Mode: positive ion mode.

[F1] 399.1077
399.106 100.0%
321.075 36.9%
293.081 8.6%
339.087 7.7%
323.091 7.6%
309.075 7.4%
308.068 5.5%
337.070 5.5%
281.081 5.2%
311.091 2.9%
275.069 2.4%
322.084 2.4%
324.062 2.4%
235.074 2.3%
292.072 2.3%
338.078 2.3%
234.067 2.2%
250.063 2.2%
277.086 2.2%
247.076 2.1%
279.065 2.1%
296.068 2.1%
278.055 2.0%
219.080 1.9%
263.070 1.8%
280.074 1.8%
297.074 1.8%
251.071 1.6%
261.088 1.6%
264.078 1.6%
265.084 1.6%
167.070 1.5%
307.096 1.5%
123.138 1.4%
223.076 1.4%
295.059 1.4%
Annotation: C21H19O8+; most likely C21H18O8 as [M+H]+. No structure assigned. (p = 0.84). Energy setting: 27.5.
Possible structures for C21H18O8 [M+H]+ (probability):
- 0.15 Steganone, COc1c(O)cc2c(c1OC)-c1cc3c(cc1C(=O)C1COC(=O)C1C2)OCO3
- 0.04 COc1cc(-c2c3c(c(O)c4c(O)c(OC)c(OC)cc24)COC3=O)ccc1O
- 0.81 other
Assigned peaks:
- m/z 399.106 precursor
- m/z 339.087 C19H15O6+ loss of C2H4O2
- m/z 337.070 C19H13O6+ loss of C2H6O2
- m/z 323.091 C19H15O5+ loss of C2H4O3
- m/z 321.075 C19H13O5+ loss of C2H6O3
- m/z 311.091 C18H15O5+ loss of C3H4O3
- m/z 309.075 C18H13O5+ loss of C3H6O3
- m/z 308.068 C18H12O5+•
- m/z 307.096 C19H15O4+ loss of C2H4O4
- m/z 293.081 C18H13O4+
- m/z 281.081 C17H13O4+
- m/z 279.065 C17H11O4+
- m/z 277.086 C18H13O3+
- m/z 275.069 C18H11O3+
- m/z 263.070 C17H11O3+
- m/z 251.071 C16H11O3+
- m/z 247.076 C17H11O2+
- m/z 219.080 C16H11O+
- m/z 167.070 C9H11O3+

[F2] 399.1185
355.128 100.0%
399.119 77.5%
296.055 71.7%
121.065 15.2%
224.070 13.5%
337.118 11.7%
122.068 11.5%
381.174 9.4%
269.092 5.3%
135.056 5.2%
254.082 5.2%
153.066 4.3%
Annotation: Best ion formula, uncertain: C20H19N2O7+. (p = 0.64). Energy setting: 27.5.
Assigned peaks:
- m/z 399.119 precursor
- m/z 355.128 C19H19N2O5+ loss of CO2
- m/z 337.118 C19H17N2O4+ loss of CH2O3
- m/z 296.055 C16H10NO5+
- m/z 269.092 C15H13N2O3+
- m/z 254.082 C15H12NO3+
- m/z 224.070 C14H10NO2+
- m/z 153.066 C7H9N2O2+
- m/z 135.056 C7H7N2O+
- m/z 121.065 C8H9O+

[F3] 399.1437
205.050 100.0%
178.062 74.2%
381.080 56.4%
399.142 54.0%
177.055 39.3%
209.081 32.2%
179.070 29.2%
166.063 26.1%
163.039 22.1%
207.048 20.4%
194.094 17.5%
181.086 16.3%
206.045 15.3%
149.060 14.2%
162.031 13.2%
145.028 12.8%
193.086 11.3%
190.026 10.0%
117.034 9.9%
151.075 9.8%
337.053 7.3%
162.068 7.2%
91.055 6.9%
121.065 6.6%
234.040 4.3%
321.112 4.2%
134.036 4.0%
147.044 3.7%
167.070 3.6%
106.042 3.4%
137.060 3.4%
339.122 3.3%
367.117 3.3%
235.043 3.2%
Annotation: The ion is C22H23O7+. (p = 0.96). Energy setting: 27.5.
Assigned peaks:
- m/z 399.142 precursor
- m/z 321.112 C20H17O4+ loss of C2H6O3
- m/z 209.081 C11H13O4+
- m/z 205.050 C11H9O4+
- m/z 194.094 C11H14O3+•
- m/z 193.086 C11H13O3+
- m/z 190.026 C10H6O4+•
- m/z 181.086 C10H13O3+
- m/z 179.070 C10H11O3+
- m/z 178.062 C10H10O3+•
- m/z 177.055 C10H9O3+
- m/z 166.063 C9H10O3+•
- m/z 163.039 C9H7O3+
- m/z 162.031 C9H6O3+•
- m/z 151.075 C9H11O2+
- m/z 149.060 C9H9O2+
- m/z 145.028 C9H5O2+
- m/z 121.065 C8H9O+
- m/z 117.034 C8H5O+
- m/z 91.055 C7H7+

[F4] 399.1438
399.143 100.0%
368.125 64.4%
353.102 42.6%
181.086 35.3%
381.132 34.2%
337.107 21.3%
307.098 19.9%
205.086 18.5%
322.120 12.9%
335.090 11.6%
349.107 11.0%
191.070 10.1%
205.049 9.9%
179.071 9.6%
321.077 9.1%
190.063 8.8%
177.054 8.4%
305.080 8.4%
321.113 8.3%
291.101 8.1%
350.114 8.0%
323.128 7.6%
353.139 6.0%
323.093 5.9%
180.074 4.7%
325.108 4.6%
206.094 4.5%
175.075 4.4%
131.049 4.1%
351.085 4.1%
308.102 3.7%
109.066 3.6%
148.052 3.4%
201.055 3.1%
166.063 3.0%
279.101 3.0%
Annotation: The ion is C22H23O7+. (p = 1.00). Energy setting: 27.5.
Assigned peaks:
- m/z 399.143 precursor
- m/z 381.132 C22H21O6+ loss of H2O
- m/z 368.125 C21H20O6+•
- m/z 353.139 C21H21O5+ loss of CH2O2
- m/z 353.102 C20H17O6+ loss of C2H6O
- m/z 350.114 C21H18O5+•
- m/z 349.107 C21H17O5+ loss of CH6O2
- m/z 337.107 C20H17O5+ loss of C2H6O2
- m/z 325.108 C19H17O5+ loss of C3H6O2
- m/z 323.128 C20H19O4+ loss of C2H4O3
- m/z 323.093 C19H15O5+ loss of C3H8O2
- m/z 322.120 C20H18O4+•
- m/z 321.113 C20H17O4+ loss of C2H6O3
- m/z 321.077 C19H13O5+ loss of C3H10O2
- m/z 307.098 C19H15O4+ loss of C3H8O3
- m/z 305.080 C19H13O4+ loss of C3H10O3
- m/z 291.101 C19H15O3+
- m/z 279.101 C18H15O3+
- m/z 205.086 C12H13O3+
- m/z 205.049 C11H9O4+
- m/z 201.055 C12H9O3+
- m/z 191.070 C11H11O3+
- m/z 190.063 C11H10O3+•
- m/z 181.086 C10H13O3+
- m/z 179.071 C10H11O3+
- m/z 177.054 C10H9O3+
- m/z 175.075 C11H11O2+
- m/z 131.049 C9H7O+
- m/z 109.066 C7H9O+

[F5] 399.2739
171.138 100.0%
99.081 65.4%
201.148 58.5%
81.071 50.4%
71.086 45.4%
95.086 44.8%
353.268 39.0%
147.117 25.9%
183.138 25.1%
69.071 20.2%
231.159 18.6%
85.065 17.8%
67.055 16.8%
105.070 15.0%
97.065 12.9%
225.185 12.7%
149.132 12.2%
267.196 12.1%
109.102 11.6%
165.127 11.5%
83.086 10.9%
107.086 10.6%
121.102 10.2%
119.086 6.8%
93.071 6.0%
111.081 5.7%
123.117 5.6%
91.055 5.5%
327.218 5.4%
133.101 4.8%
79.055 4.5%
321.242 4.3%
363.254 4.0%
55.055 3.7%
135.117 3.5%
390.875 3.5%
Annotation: The ion is C22H39O6+. (p = 0.98). Energy setting: 27.5.
Assigned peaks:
- m/z 363.254 C22H35O4+ loss of 2 H2O
- m/z 353.268 C21H37O4+ loss of CH2O2
- m/z 327.218 C18H31O5+ loss of C4H8O
- m/z 321.242 C20H33O3+ loss of C2H6O3
- m/z 267.196 C16H27O3+
- m/z 231.159 C12H23O4+
- m/z 225.185 C14H25O2+
- m/z 201.148 C11H21O3+
- m/z 183.138 C11H19O2+
- m/z 171.138 C10H19O2+
- m/z 165.127 C11H17O+
- m/z 149.132 C11H17+
- m/z 147.117 C11H15+
- m/z 133.101 C10H13+
- m/z 123.117 C9H15+
- m/z 121.102 C9H13+
- m/z 119.086 C9H11+
- m/z 111.081 C7H11O+
- m/z 109.102 C8H13+
- m/z 107.086 C8H11+
- m/z 105.070 C8H9+
- m/z 99.081 C6H11O+
- m/z 97.065 C6H9O+
- m/z 95.086 C7H11+
- m/z 93.071 C7H9+
- m/z 91.055 C7H7+
- m/z 85.065 C5H9O+
- m/z 83.086 C6H11+
- m/z 81.071 C6H9+
- m/z 79.055 C6H7+
- m/z 71.086 C5H11+
- m/z 69.071 C5H9+
- m/z 67.055 C5H7+

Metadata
Species named by the depositors: Coptis chinensis
Mass spectrometer: Q Exactive
Data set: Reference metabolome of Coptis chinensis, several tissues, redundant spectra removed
